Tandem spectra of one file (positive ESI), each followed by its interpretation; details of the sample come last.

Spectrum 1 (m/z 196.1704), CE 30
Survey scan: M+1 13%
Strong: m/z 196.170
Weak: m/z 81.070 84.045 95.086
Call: Composition C12H22NO+; not identified further. Estimated probability 1.00. Observed at 6.1 min.
Peak assignments: 196.170 precursor | 95.086 C7H11+ | 84.045 C4H6NO+ | 81.070 C6H9+

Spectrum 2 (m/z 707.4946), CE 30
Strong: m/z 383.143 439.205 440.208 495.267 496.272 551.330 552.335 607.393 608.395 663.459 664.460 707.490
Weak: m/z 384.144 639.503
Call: No confident match or formula. Observed at 6.1 min.

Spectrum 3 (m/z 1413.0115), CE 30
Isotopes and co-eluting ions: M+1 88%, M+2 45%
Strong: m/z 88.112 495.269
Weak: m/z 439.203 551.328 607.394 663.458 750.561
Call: Unassigned. Observed at 6.1 min.

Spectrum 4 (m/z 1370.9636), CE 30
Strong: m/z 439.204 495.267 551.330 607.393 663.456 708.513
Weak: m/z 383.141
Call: Unknown. Observed at 6.1 min.

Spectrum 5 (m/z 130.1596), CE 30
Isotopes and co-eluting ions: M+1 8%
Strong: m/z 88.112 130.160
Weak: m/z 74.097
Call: Composition C8H20N+; not identified further. Class: Organonitrogen compounds. Estimated probability 1.00. Observed at 6.1 min.
Peak assignments: 130.160 precursor | 88.112 C5H14N+ | 74.097 C4H12N+

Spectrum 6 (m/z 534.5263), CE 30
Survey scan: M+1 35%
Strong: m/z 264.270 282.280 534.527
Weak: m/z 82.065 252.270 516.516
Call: Level 3: Cer 18:1;O2/17:0 | C35H69NO3 | [M+H-H2O]+. Observed at 6.1 min.
Peak assignments: 534.527 precursor | 282.280 C18H36NO+ | 264.270 C18H34N+ | 252.270 C17H34N+

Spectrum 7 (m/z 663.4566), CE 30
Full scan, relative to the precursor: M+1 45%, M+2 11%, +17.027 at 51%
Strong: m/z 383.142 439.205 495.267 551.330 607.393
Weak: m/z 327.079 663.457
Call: Neutral formula C42H63O4P ([M+H]+); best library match Tris(2,4-di-tert-butylphenyl)phosphate, SMILES CC(C)(C)c1ccc(OP(=O)(Oc2ccc(C(C)(C)C)cc2C(C)(C)C)Oc2ccc(C(C)(C)C)cc2C(C)(C)C)c(C(C)(C)C)c1. (Organic phosphoric acids and derivatives). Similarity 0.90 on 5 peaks. May be an in-source fragment of scan 2. Observed at 6.1 min.
Peak assignments: 663.457 precursor | 607.393 C38H56O4P+ | 551.330 C34H48O4P+ | 495.267 C30H40O4P+ | 439.205 C26H32O4P+ | 383.142 C22H24O4P+

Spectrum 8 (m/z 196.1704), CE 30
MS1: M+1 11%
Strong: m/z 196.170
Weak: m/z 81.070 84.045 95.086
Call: Composition C12H22NO+; not identified further. Estimated probability 1.00. Observed at 6.1 min.
Peak assignments: 196.170 precursor | 95.086 C7H11+ | 84.045 C4H6NO+ | 81.070 C6H9+

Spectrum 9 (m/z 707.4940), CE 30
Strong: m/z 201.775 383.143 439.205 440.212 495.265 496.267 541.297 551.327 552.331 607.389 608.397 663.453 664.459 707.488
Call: Unassigned. Observed at 6.1 min.

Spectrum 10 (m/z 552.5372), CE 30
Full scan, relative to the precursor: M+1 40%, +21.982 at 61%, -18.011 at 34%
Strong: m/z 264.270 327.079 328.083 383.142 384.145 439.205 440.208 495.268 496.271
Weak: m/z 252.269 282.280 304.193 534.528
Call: Cer 18:1;O2/17:0, C35H69NO3, [M+H]+; ceramide by its class-specific fragments. Double-bond positions are not determined. Observed at 6.1 min.
Peak assignments: 534.528 C35H68NO2+ | 282.280 C18H36NO+ | 264.270 C18H34N+ | 252.269 C17H34N+

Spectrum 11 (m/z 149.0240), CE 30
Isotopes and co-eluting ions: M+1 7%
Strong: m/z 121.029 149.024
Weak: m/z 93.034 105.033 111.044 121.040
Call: Composition C8H5O3+; not identified further. May be an in-source fragment. Estimated probability 1.00. Observed at 6.1 min.
Peak assignments: 149.024 precursor | 121.029 C7H5O2+ | 105.033 C7H5O+ | 93.034 C6H5O+

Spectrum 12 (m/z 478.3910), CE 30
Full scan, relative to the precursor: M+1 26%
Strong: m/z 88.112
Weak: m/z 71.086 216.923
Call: Tentative composition C29H52NO4+. Estimated probability 0.89. Observed at 6.1 min.
Peak assignments: 88.112 C5H14N+

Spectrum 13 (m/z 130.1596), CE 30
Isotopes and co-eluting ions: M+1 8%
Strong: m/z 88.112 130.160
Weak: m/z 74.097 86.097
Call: Composition C8H20N+; not identified further. Estimated probability 1.00. Observed at 6.1 min.
Peak assignments: 130.160 precursor | 88.112 C5H14N+ | 74.097 C4H12N+

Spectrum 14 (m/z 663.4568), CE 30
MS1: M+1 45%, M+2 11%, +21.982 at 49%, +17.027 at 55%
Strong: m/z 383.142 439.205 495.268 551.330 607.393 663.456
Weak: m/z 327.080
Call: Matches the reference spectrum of Tris(2,4-di-tert-butylphenyl)phosphate. Formula C42H63O4P, ion [M+H]+, structure CC(C)(C)c1ccc(OP(=O)(Oc2ccc(C(C)(C)C)cc2C(C)(C)C)Oc2ccc(C(C)(C)C)cc2C(C)(C)C)c(C(C)(C)C)c1. Belongs to Organic acids and derivatives / Organic phosphoric acids and derivatives. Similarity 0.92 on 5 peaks. May be an in-source fragment of scan 9. Observed at 6.1 min.
Peak assignments: 663.456 precursor | 607.393 C38H56O4P+ | 551.330 C34H48O4P+ | 495.268 C30H40O4P+ | 439.205 C26H32O4P+ | 383.142 C22H24O4P+

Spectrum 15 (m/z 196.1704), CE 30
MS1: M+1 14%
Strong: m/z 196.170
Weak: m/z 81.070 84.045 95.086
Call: Composition C12H22NO+; not identified further. Estimated probability 1.00. Observed at 6.1 min.
Peak assignments: 196.170 precursor | 95.086 C7H11+ | 84.045 C4H6NO+ | 81.070 C6H9+

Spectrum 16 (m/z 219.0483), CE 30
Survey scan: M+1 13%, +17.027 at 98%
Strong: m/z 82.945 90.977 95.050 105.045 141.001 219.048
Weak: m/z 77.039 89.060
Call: Best structure, with high confidence: Diphenylsulfone, O=S(=O)(c1ccccc1)c1ccccc1 (C12H10O2S, [M+H]+). Class: Benzene and substituted derivatives. Estimated probability 0.91. Observed at 6.2 min.
Ranked candidates for C12H10O2S [M+H]+: Diphenylsulfone, O=S(=O)(c1ccccc1)c1ccccc1: 0.91 | other: 0.09
Peak assignments: 219.048 precursor | 141.001 C6H5O2S+ (piece *S(=O)(=O)c1ccccc1) | 95.050 C6H7O+

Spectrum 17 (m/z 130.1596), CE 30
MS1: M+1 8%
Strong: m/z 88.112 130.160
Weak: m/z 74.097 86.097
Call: Composition C8H20N+; not identified further. Class: Organonitrogen compounds. Estimated probability 1.00. Observed at 6.2 min.
Peak assignments: 130.160 precursor | 88.112 C5H14N+ | 86.097 C5H12N+ | 74.097 C4H12N+

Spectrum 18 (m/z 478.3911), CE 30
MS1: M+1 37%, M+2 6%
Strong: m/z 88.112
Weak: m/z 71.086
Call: Composition C29H52NO4+; not identified further. Class: Steroids and steroid derivatives. Estimated probability 0.93. Observed at 6.2 min.
Peak assignments: 88.112 C5H14N+

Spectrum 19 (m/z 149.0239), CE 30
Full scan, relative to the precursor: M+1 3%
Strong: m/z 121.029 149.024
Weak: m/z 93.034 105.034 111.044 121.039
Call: Composition C8H5O3+; not identified further. May be an in-source fragment. Estimated probability 1.00. Observed at 6.2 min.
Peak assignments: 149.024 precursor | 121.029 C7H5O2+ | 105.034 C7H5O+ | 93.034 C6H5O+

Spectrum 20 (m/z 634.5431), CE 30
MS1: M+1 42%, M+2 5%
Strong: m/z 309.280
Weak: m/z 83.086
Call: C39H72NO5+; most likely C39H68O5 as [M+NH4]+. No structure assigned. Estimated probability 0.83. Observed at 6.2 min.
Ranked candidates for C39H68O5 [M+NH4]+: CCCCCCCCC=CCCCCCCCC(=O)OCCOCCOCCOc1ccc(CCCCCCCCC)cc1 (in silico): 0.15 | other: 0.85
Peak assignments: 309.280 C20H37O2+

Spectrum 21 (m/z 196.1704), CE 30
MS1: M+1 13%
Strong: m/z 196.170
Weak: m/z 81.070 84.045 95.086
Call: Composition C12H22NO+; not identified further. Estimated probability 1.00. Observed at 6.2 min.
Peak assignments: 196.170 precursor | 95.086 C7H11+ | 84.045 C4H6NO+ | 81.070 C6H9+

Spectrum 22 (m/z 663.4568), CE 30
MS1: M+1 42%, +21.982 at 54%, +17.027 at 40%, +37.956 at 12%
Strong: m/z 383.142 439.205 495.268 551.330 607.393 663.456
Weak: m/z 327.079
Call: [M+H]+ of Tris(2,4-di-tert-butylphenyl)phosphate (C42H63O4P); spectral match. CC(C)(C)c1ccc(OP(=O)(Oc2ccc(C(C)(C)C)cc2C(C)(C)C)Oc2ccc(C(C)(C)C)cc2C(C)(C)C)c(C(C)(C)C)c1. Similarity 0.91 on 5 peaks. Observed at 6.2 min.
Peak assignments: 663.456 precursor | 607.393 C38H56O4P+ | 551.330 C34H48O4P+ | 495.268 C30H40O4P+ | 439.205 C26H32O4P+ | 383.142 C22H24O4P+

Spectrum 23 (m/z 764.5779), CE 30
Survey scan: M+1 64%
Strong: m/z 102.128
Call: Unassigned. Observed at 6.2 min.

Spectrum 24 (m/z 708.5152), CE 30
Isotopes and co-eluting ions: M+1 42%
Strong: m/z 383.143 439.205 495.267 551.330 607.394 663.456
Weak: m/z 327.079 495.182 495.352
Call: Unknown. Observed at 6.2 min.

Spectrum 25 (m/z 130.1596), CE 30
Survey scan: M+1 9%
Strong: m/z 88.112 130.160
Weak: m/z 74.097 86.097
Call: Composition C8H20N+; not identified further. Class: Organonitrogen compounds. Estimated probability 1.00. Observed at 6.2 min.
Peak assignments: 130.160 precursor | 88.112 C5H14N+ | 74.097 C4H12N+

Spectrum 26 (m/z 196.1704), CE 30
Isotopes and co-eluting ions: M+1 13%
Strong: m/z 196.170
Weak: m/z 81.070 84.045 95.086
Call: Composition C12H22NO+; not identified further. Estimated probability 1.00. Observed at 6.2 min.
Peak assignments: 196.170 precursor | 95.086 C7H11+ | 84.045 C4H6NO+ | 81.070 C6H9+

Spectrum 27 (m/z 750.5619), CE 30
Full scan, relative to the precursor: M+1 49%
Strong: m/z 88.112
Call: Unassigned. Observed at 6.2 min.

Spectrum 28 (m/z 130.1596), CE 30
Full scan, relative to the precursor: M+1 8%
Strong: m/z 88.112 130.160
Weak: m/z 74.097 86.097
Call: Composition C8H20N+; not identified further. Class: Organonitrogen compounds. Estimated probability 1.00. Observed at 6.2 min.
Peak assignments: 130.160 precursor | 88.112 C5H14N+

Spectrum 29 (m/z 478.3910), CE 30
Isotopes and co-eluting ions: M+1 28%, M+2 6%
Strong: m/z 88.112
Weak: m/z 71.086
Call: Composition C29H52NO4+; not identified further. Class: Steroids and steroid derivatives. Estimated probability 0.93. Observed at 6.3 min.
Peak assignments: 88.112 C5H14N+

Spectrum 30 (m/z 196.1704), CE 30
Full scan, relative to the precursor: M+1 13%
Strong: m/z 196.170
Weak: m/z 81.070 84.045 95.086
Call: Composition C12H22NO+; not identified further. Estimated probability 1.00. Observed at 6.3 min.
Peak assignments: 196.170 precursor | 95.086 C7H11+ | 84.045 C4H6NO+ | 81.070 C6H9+

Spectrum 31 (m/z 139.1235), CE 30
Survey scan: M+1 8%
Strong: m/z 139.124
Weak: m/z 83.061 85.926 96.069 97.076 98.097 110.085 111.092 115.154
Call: Composition C8H15N2+; not identified further. Estimated probability 0.99. Observed at 6.3 min.
Peak assignments: 139.124 precursor | 111.092 C6H11N2+ | 98.097 C6H12N+ | 97.076 C5H9N2+ | 83.061 C4H7N2+

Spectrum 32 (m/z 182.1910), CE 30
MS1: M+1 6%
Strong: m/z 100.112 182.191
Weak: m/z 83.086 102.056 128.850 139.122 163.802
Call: Composition C12H24N+; not identified further. Estimated probability 1.00. Observed at 6.3 min.
Peak assignments: 182.191 precursor | 100.112 C6H14N+ | 83.086 C6H11+

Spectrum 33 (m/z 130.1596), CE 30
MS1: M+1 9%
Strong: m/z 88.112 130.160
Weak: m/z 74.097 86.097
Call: Composition C8H20N+; not identified further. Estimated probability 1.00. Observed at 6.3 min.
Peak assignments: 130.160 precursor | 88.112 C5H14N+ | 74.097 C4H12N+

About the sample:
Sample origin: Homo sapiens
Acquired on: Thermo Q Exactive Plus Orbitrap
Time: time point 9
Material: jejunum lumen supernatant
Method: CSH, positive mode
Sample: factor: Time point 9
Study: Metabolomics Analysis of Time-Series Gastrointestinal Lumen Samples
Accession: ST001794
